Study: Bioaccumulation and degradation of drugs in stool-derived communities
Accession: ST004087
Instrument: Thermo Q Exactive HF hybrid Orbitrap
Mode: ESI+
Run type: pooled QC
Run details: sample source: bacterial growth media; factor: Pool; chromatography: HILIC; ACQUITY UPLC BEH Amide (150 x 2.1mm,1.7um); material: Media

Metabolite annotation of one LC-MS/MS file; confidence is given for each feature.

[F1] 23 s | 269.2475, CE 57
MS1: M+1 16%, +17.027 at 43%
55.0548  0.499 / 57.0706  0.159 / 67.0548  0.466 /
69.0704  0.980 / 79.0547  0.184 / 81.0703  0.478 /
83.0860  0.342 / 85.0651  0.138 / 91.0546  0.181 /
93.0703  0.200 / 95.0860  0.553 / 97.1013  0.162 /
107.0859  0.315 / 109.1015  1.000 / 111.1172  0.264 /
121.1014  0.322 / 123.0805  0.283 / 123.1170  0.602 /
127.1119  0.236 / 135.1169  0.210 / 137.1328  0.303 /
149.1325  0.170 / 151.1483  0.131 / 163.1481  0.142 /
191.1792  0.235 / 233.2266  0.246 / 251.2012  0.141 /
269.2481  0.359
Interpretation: C17H33O2+; most likely C17H32O2 as [M+H]+. No structure assigned. Confidence 0.83.
Candidates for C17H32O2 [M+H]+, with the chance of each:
- CC(O)CC1C(C)(O)CCC2C(C)(C)CCCC21C 16%
- other 84%
Peak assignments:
- 55.0548 = C4H7+
- 57.0706 = C4H9+
- 67.0548 = C5H7+
- 69.0704 = C5H9+
- 79.0547 = C6H7+
- 81.0703 = C6H9+
- 83.0860 = C6H11+
- 85.0651 = C5H9O+
- 91.0546 = C7H7+
- 93.0703 = C7H9+
- 95.0860 = C7H11+
- 97.1013 = C7H13+
- 107.0859 = C8H11+
- 109.1015 = C8H13+
- 111.1172 = C8H15+
- 121.1014 = C9H13+
- 123.0805 = C8H11O+
- 123.1170 = C9H15+
- 127.1119 = C8H15O+
- 135.1169 = C10H15+
- 137.1328 = C10H17+
- 151.1483 = C11H19+
- 191.1792 = C14H23+
- 233.2266 = C17H29+
- 269.2481 = C17H33O2+ (precursor)

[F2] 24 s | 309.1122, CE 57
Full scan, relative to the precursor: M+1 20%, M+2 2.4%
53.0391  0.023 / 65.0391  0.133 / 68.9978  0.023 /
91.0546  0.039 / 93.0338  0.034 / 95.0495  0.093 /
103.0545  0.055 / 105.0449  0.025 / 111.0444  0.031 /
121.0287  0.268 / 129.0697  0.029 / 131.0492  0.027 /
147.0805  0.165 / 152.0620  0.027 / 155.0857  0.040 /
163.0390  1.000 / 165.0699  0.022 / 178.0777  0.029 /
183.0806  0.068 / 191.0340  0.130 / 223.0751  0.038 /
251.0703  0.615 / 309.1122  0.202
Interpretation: C19H17O4+; most likely C19H16O4 as [M+H]+. No structure assigned. Confidence 1.00.
Peak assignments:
- 65.0391 = C5H5+
- 95.0495 = C6H7O+
- 103.0545 = C8H7+
- 121.0287 = C7H5O2+
- 147.0805 = C10H11O+
- 155.0857 = C12H11+
- 163.0390 = C9H7O3+
- 183.0806 = C13H11O+
- 191.0340 = C10H7O4+
- 251.0703 = C16H11O3+
- 309.1122 = C19H17O4+ (precursor)

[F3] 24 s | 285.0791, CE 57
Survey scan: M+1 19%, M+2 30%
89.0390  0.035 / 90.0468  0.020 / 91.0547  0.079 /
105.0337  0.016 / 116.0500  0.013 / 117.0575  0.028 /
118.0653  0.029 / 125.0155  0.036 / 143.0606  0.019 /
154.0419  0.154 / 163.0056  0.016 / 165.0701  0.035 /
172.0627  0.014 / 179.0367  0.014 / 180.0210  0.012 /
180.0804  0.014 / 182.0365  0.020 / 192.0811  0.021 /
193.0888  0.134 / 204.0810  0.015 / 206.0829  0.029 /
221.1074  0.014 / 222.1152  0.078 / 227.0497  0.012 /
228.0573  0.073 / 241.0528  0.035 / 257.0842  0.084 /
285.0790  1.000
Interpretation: C16H14ClN2O+; most likely C16H13ClN2O as [M+H]+. No structure assigned. Confidence 1.00.
Candidates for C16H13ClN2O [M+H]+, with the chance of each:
- O=CN1CCN=C(c2ccccc2)c2cc(Cl)ccc21 9%
- CN1N=C(c2ccccc2)c2cc(Cl)ccc2CC1=O 4%
- 7-chloro-1-methyl-5-phenyl-2H-1,4-benzodiazepin-3-one, CN1CC(=O)N=C(c2ccccc2)c2cc(Cl)ccc21 3%
- other 84%
Peak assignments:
- 89.0390 = C7H5+
- 90.0468 = C7H6+•
- 91.0547 = C7H7+
- 105.0337 = C7H5O+
- 116.0500 = C8H6N+
- 117.0575 = C8H7N+•
- 118.0653 = C8H8N+
- 125.0155 = C7H6Cl+
- 143.0606 = C9H7N2+
- 154.0419 = C8H9ClN+
- 163.0056 = C8H4ClN2+
- 165.0701 = C13H9+
- 179.0367 = C9H8ClN2+
- 180.0210 = C9H7ClNO+
- 180.0804 = C13H10N+
- 182.0365 = C9H9ClNO+
- 192.0811 = C14H10N+
- 193.0888 = C14H11N+•
- 204.0810 = C15H10N+
- 221.1074 = C15H13N2+
- 222.1152 = C15H14N2+•
- 228.0573 = C14H11ClN+
- 241.0528 = C14H10ClN2+
- 257.0842 = C15H14ClN2+
- 285.0790 = C16H14ClN2O+ (precursor)

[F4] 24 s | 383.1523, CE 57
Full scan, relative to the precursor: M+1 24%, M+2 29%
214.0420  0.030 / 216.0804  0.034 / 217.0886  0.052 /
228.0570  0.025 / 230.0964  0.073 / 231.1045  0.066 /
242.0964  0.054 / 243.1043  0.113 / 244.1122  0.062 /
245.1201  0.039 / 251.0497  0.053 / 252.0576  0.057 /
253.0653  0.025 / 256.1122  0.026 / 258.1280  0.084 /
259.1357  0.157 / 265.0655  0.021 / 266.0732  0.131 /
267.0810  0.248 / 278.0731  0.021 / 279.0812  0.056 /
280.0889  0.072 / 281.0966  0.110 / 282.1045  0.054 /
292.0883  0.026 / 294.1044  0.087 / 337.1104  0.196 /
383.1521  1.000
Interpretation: C22H24ClN2O2+; most likely C22H23ClN2O2 as [M+H]+. No structure assigned. Likely class: Benzazepines. Confidence 1.00.
Peak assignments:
- 214.0420 = C13H9ClN+
- 216.0804 = C16H10N+
- 217.0886 = C16H11N+•
- 228.0570 = C14H11ClN+
- 230.0964 = C17H12N+
- 231.1045 = C17H13N+•
- 243.1043 = C18H13N+•
- 244.1122 = C18H14N+
- 245.1201 = C18H15N+•
- 251.0497 = C16H10ClN+•
- 252.0576 = C16H11ClN+
- 253.0653 = C16H12ClN+•
- 256.1122 = C19H14N+
- 258.1280 = C19H16N+
- 259.1357 = C19H17N+•
- 266.0732 = C17H13ClN+
- 267.0810 = C17H14ClN+•
- 278.0731 = C18H13ClN+
- 279.0812 = C18H14ClN+•
- 280.0889 = C18H15ClN+
- 281.0966 = C18H16ClN+•
- 282.1045 = C18H17ClN+
- 294.1044 = C19H17ClN+
- 337.1104 = C20H18ClN2O+
- 383.1521 = C22H24ClN2O2+ (precursor)

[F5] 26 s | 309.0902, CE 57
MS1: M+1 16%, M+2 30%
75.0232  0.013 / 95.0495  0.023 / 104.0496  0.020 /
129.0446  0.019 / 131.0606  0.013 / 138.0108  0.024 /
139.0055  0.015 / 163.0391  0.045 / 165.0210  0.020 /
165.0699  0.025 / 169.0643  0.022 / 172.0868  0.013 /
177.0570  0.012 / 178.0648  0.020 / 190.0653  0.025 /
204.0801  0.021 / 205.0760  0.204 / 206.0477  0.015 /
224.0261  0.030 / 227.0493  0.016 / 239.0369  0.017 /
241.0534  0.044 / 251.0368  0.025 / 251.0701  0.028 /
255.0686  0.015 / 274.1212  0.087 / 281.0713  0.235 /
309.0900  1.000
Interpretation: [M+H]+ of C17H13ClN4. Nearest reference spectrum alprazolam, c12nnc(C)n1-c1ccc(Cl)cc1C(c1ccccc1)=NC2; the fit is partial, so an isomer is as likely.
Peak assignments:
- 104.0496 = C7H6N+
- 129.0446 = C8H5N2+
- 131.0606 = C8H7N2+
- 138.0108 = C7H5ClN+
- 139.0055 = C6H4ClN2+
- 165.0210 = C8H6ClN2+
- 165.0699 = C13H9+
- 190.0653 = C14H8N+
- 205.0760 = C14H9N2+
- 206.0477 = C10H9ClN3+
- 224.0261 = C14H7ClN+
- 239.0369 = C14H8ClN2+
- 241.0534 = C14H10ClN2+
- 251.0368 = C15H8ClN2+
- 255.0686 = C15H12ClN2+
- 274.1212 = C17H14N4+•
- 281.0713 = C16H12ClN3+•
- 309.0900 = C17H14ClN4+ (precursor)
